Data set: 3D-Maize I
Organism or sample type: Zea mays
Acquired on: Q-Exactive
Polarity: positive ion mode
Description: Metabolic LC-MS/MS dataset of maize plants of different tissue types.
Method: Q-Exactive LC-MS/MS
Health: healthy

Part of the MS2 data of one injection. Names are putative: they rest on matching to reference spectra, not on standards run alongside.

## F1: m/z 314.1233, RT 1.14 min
79.0549/78 "C6H7+", 81.0348/34, 81.0705/369 "C6H9+", 85.0290/419 "C4H5O2+", 97.0289/217 "C5H5O2+", 103.0404/33, 109.0287/58 "C6H5O2+", 127.0392/117 "C6H7O3+", 145.0495/61 "C6H9O4+", 152.0706/999 "C8H10NO2+", 153.0739/104, 166.0862/79 "C9H12NO2+", 194.0813/315 "C10H12NO3+", 195.0871/43, 216.1256/36, 218.0810/107 "C12H12NO3+", 260.0913/63 "C14H14NO4+"
Ion C14H20NO7+, likely [M+H]+ of C14H19NO7; structure open. (p = 0.91).
Candidates for C14H19NO7 [M+H]+, with the chance of each: O=C1C2CC=CCC2C(=O)N1C1OC(CO)C(O)C(O)C1O (in silico) (0.20); something else (0.80)

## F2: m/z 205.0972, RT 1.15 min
87.0446/32, 118.0654/88 "C8H8N+", 132.0808/38 "C9H10N+", 144.0808/123 "C10H10N+", 146.0600/768 "C9H8NO+", 147.0635/87, 159.0918/80 "C10H11N2+", 170.0600/40 "C11H8NO+", 188.0706/999 "C11H10NO2+", 189.0740/152
Putatively Tryptophan (C11H12N2O2, [M+H]+): NC(Cc1c[nH]c2ccccc12)C(=O)O Ambiguous: O=C(O)CNCc1c[nH]c2ccccc12 fits too.

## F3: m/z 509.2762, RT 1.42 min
77.0852/50, 84.0820/103, 112.1126/398 "C7H14N+", 129.1387/450 "C7H17N2+", 130.1430/49, 364.1180/350 "C21H18NO5+", 435.2000/275, 509.2762/999 "C28H37N4O5+ (precursor)"
Ion C28H37N4O5+, likely [M+H]+ of C28H36N4O5; structure open. (p = 0.96)

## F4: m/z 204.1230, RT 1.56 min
86.0614/91, 87.0446/952 "C4H7O2+", 88.0486/65, 88.0772/78, 101.0601/999 "C5H9O2+", 102.0643/65, 112.1135/35, 121.0663/40, 128.9522/36, 130.0864/489 "C6H12NO2+", 136.0403/35, 144.1020/294 "C7H14NO2+", 158.0813/464 "C7H12NO3+", 163.0400/46, 163.9417/38, 188.0723/40, 204.1260/178
Composition C9H18NO4+; not identified further. (p = 0.99)

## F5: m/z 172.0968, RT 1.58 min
83.0497/81 "C5H7O+", 86.0607/41 "C4H8NO+", 87.0446/999 "C4H7O2+", 88.0478/49, 89.0715/85, 101.0600/93 "C5H9O2+", 111.0443/141 "C6H7O2+", 114.0916/30, 125.9616/41, 126.0912/44 "C7H12NO+", 127.0761/35, 129.0546/104 "C6H9O3+", 130.9663/60, 148.9770/121, 155.0703/181 "C8H11O3+", 172.0967/252 "C8H14NO3+ (precursor)"
Composition C8H14NO3+; not identified further. (p = 0.99)

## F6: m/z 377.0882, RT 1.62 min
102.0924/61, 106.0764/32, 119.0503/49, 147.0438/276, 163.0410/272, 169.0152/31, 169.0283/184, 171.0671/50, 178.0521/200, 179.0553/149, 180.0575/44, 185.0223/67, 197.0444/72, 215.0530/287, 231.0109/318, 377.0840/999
Unassigned.

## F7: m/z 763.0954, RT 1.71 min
163.0389/287 "C9H7O3+", 164.0448/43, 185.0237/149, 231.0111/999 "C6H8NaO8+", 232.0146/77, 393.0424/397 "C15H14NaO11+", 394.0454/83
Composition C30H28NaO22+; not identified further. (p = 0.93).
Candidates for C15H14O11 [2M+Na]+, with the chance of each: 2-O-Caffeoylhydroxycitric acid, O=C(O)CC(O)(C(=O)O)C(OC(=O)C=Cc1ccc(O)c(O)c1)C(=O)O (0.30); something else (0.70)

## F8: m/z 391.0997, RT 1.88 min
145.0284/114 "C9H5O2+", 149.0234/999 "C8H5O3+", 150.0268/107, 163.0390/154 "C9H7O3+", 167.0339/112 "C8H7O4+", 177.0547/322 "C10H9O3+", 178.0591/32, 185.0210/41 "C9H6NaO3+", 194.0454/41, 197.0422/83 "C7H10NaO5+", 199.0364/142 "C10H8NaO3+", 215.0527/155 "C7H12NaO6+", 231.0109/220 "C6H8NaO8+", 373.0898/32, 391.0998/362 "C17H20NaO9+ (precursor)"
3-O-Feruloylquinic acid, COc1cc(C=CC(=O)OC2CC(O)(C(=O)O)CC(O)C2O)ccc1O or a close isomer (C17H20O9, [M+Na]+). Class: Organooxygen compounds. (p = 1.00).
Candidates for C17H20O9 [M+Na]+, with the chance of each: 3-O-Feruloylquinic acid, COc1cc(C=CC(=O)OC2CC(O)(C(=O)O)CC(O)C2O)ccc1O (0.36); 4-Feruloylquinic acid, COc1cc(C=CC(=O)OC2C(O)CC(O)(C(=O)O)CC2O)ccc1O (0.09); COc1ccc(C=CC(=O)OC2C(O)CC(O)(C(=O)O)CC2O)cc1O (0.04); COc1ccc(C=CC(=O)OC2CC(O)(C(=O)O)CC(O)C2O)cc1O (0.03); something else (0.48)

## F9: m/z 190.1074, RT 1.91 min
87.0446/999 "C4H7O2+", 88.0478/59, 88.0761/36, 105.9633/59, 116.9663/67, 130.0863/533 "C6H12NO2+", 131.0895/40, 139.9821/122, 167.9769/187, 190.1075/100 "C8H16NO4+ (precursor)"
Composition C8H16NO4+; not identified further. Class: Carboxylic acids and derivatives. (p = 1.00)

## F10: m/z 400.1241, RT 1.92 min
79.0548/91 "C6H7+", 81.0341/140 "C5H5O+", 81.0705/155 "C6H9+", 85.0289/307 "C4H5O2+", 87.0081/74 "C3H3O3+", 97.0290/79 "C5H5O2+", 99.0444/54 "C5H7O2+", 103.0402/32, 105.0186/70 "C3H5O4+", 107.0495/60 "C7H7O+", 109.0286/230 "C6H5O2+", 127.0391/369 "C6H7O3+", 128.0435/30, 145.0283/220 "C9H5O2+", 145.0511/30, 152.0705/235 "C8H10NO2+", 159.0311/37, 163.0389/74 "C9H7O3+", 164.0725/36, 166.0861/115 "C9H12NO2+", 175.0387/63 "C10H7O3+", 177.0327/31, 177.0546/999 "C10H9O3+", 182.0809/105 "C9H12NO3+", 189.0394/79 "C7H9O6+", 194.0809/286 "C10H12NO3+", 195.0870/42, 207.0651/95 "C11H11O4+", 208.0714/38, 218.0813/120 "C12H12NO3+", 231.0502/54 "C9H11O7+", 260.0914/227 "C14H14NO4+", 261.0979/45 "C11H17O7+", 296.1174/35
Composition C17H22NO10+; not identified further. (p = 0.98)

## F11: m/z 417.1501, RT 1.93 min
79.0555/104, 81.0348/215, 81.0711/203, 85.0290/664 "C4H5O2+", 87.0090/123, 97.0298/146, 99.0451/128 "C5H7O2+", 105.0193/73 "C3H5O4+", 107.0502/51 "C7H7O+", 109.0287/426 "C6H5O2+", 127.0391/999 "C6H7O3+", 128.0440/45, 129.0193/54 "C5H5O4+", 145.0506/69 "C6H9O4+", 147.0453/47 "C9H7O2+", 152.0704/432 "C8H10NO2+", 159.0293/88 "C6H7O5+", 161.0611/45, 164.0721/49, 166.0884/143, 171.0307/54, 177.0557/101 "C10H9O3+", 182.0835/168 "C12H10N2+•", 189.0420/187 "C10H7NO3+•", 194.0811/723 "C10H12NO3+", 195.0866/54, 202.1092/43, 213.0421/46, 218.0812/276 "C12H12NO3+", 231.0527/152, 260.0915/575 "C14H14NO4+", 261.0994/194 "C14H15NO4+•", 278.1050/46, 320.1166/44, 382.1136/254 "C17H20NO9+", 400.1288/119
Ion C17H25N2O10+, likely [M+NH4]+ of C17H21NO10; structure open. (p = 0.94).
Candidates for C17H21NO10 [M+NH4]+, with the chance of each: O=C(O)CC(=O)OCC1OC(N2C(=O)C3CC=CCC3C2=O)C(O)C(O)C1O (in silico) (0.12); something else (0.88)

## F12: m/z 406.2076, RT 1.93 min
85.0297/93, 85.0654/243 "C5H9O+", 111.0454/35, 119.0863/71 "C9H11+", 121.0662/80, 121.1030/40, 131.0854/381 "C10H11+", 133.1021/35, 145.0284/325 "C9H5O2+", 145.0914/33, 145.1027/134, 149.0960/251 "C10H13O+", 155.0718/34, 156.0853/42, 156.1033/36, 162.0238/94, 163.1135/102, 167.1088/130, 177.0545/696 "C10H9O3+", 180.0673/79, 191.1064/439 "C12H15O2+", 192.1111/35, 199.0365/978, 200.0425/86, 208.0603/655 "C10H10NO4+", 209.0636/411, 209.1171/999 "C12H17O3+", 210.1216/141, 226.0744/92, 227.0754/33, 227.1272/416 "C12H19O4+", 228.1336/44, 231.0109/434, 259.1112/387, 260.1185/82, 389.1875/82
Composition C18H32NO9+; not identified further. Class: Fatty Acyls. (p = 0.97)

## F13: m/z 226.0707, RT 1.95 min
79.0556/44, 85.0290/107 "C4H5O2+", 85.0662/179, 93.0713/33, 95.0870/39, 97.0300/31, 107.0871/53, 121.1016/55, 123.1169/76, 125.0963/117, 130.0880/33, 131.0856/103, 137.0470/65, 145.1012/70, 149.0960/197, 158.0811/147, 163.0285/49, 163.1140/55, 165.0421/78, 167.0702/88 "C9H11O3+", 167.1067/80, 170.0835/36, 177.0576/40, 178.0498/340 "C9H8NO3+", 179.0561/49, 180.0655/518 "C9H10NO3+", 181.0520/33, 181.0712/62, 183.0556/32, 191.1066/155, 193.0370/158 "C9H7NO4+•", 208.0603/999 "C10H10NO4+", 209.0667/119, 209.1172/124, 209.1570/58, 212.0038/32
Ion C10H12NO5+, likely [M+H]+ of C10H11NO5; structure open. (p = 0.97).
Candidates for C10H11NO5 [M+H]+, with the chance of each: HM2BOA, COc1ccc2c(c1OC)OC(O)C(=O)N2 (0.35); COc1c(CO)ccc2c1OC(O)C(=O)N2 (0.06); 7-amino-3-hydroxy-4,6-dimethoxy-3H-2-benzofuran-1-one, COc1cc(OC)c2c(c1N)C(=O)OC2O (0.05); something else (0.54)

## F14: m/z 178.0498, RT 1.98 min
95.0496/76 "C6H7O+", 122.0602/101 "C7H8NO+", 135.0315/83, 145.0283/62, 150.0549/999 "C8H8NO2+", 151.0583/110, 178.0497/351 "C9H8NO3+ (precursor)"
Composition C9H8NO3+; not identified further. May be an in-source fragment. (p = 1.00)

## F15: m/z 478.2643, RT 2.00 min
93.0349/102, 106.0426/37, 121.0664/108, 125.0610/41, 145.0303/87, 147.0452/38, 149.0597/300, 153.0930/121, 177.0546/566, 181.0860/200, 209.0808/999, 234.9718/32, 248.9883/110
No annotation.

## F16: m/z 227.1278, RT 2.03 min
79.0548/104 "C6H7+", 85.0290/133 "C4H5O2+", 85.0654/999 "C5H9O+", 93.0704/97 "C7H9+", 99.0812/79 "C6H11O+", 105.0704/102 "C8H9+", 107.0860/160 "C8H11+", 111.0445/133 "C6H7O2+", 119.0858/154 "C9H11+", 121.0650/126 "C8H9O+", 121.1014/169 "C9H13+", 125.0616/82, 125.0962/235 "C8H13O+", 131.0857/570 "C10H11+", 145.1031/297, 149.0961/776 "C10H13O+", 150.0995/90, 153.0909/86 "C9H13O2+", 163.1118/304 "C11H15O+", 165.0934/114, 167.0726/107, 167.1067/425 "C10H15O2+", 173.0963/96 "C12H13O+", 177.0097/84, 178.0498/318, 180.0655/317, 181.0714/97, 191.1066/787 "C12H15O2+", 192.1103/127, 193.0373/99, 208.0603/543, 209.0636/234, 209.1171/688 "C12H17O3+", 209.1573/102, 210.1205/108, 227.1276/299 "C12H19O4+ (precursor)"
Composition C12H19O4+; not identified further. (p = 1.00)

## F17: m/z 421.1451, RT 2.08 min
137.0487/53, 153.0564/55, 181.0370/161 "C8H7NO4+•", 196.0604/661 "C9H10NO4+", 197.0639/90, 224.0347/56, 224.0552/999 "C10H10NO5+", 225.0591/164, 242.0654/169 "C10H12NO6+", 243.0726/41 "C7H15O9+"
Composition C16H25N2O11+; not identified further. Class: Organooxygen compounds. (p = 1.00)

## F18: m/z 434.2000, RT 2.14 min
83.0505/156, 85.0294/54 "C4H5O2+", 89.0609/34, 111.0456/127, 121.0661/35, 125.0617/38, 135.0459/36, 149.0244/100 "C8H5O3+", 149.0980/116, 153.0569/119 "C11H7N+•", 155.0702/999 "C8H11O3+", 156.0736/204, 167.0720/46, 173.0830/173 "C11H11NO+•", 177.0571/45, 177.0938/188, 179.0719/107, 191.1064/199 "C12H15O2+", 193.0863/215 "C11H13O3+", 194.0913/41, 202.1092/38, 208.0618/36, 209.1203/162 "C15H15N+•", 217.1099/153 "C13H15NO2+•", 219.1018/338 "C13H15O3+", 237.1120/543 "C13H17O4+", 238.1189/149, 265.9865/311, 266.9914/37, 271.0626/43, 284.0031/151, 302.0123/45, 326.0138/41, 350.0131/50, 368.0222/85, 389.1876/49
Ion C19H32NO10+, likely [M+NH4]+ of C19H28O10; structure open. (p = 0.90)
